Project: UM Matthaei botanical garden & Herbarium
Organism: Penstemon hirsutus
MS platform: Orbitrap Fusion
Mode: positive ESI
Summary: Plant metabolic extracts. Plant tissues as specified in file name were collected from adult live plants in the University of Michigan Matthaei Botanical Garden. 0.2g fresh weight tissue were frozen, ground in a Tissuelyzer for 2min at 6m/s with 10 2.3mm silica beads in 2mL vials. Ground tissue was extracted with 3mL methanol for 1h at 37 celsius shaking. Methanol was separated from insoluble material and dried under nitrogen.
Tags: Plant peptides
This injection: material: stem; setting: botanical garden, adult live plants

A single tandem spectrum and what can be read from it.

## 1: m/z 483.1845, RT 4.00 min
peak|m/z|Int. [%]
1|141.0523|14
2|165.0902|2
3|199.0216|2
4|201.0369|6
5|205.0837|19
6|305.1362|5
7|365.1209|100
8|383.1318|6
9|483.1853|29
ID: C21H32NaO11+; most likely C21H32O11 as [M+Na]+. No structure assigned. Likely class: Prenol lipids. (p = 0.99).
Peak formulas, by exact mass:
483.1853: C21H32NaO11+ (precursor)
383.1318: C16H24NaO9+ (loss of C5H8O2)
365.1209: C16H22NaO8+ (loss of C5H10O3)
305.1362: C15H22NaO5+ (loss of C6H10O6)
205.0837: C10H14NaO3+
201.0369: C6H10NaO6+
141.0523: C5H10NaO3+
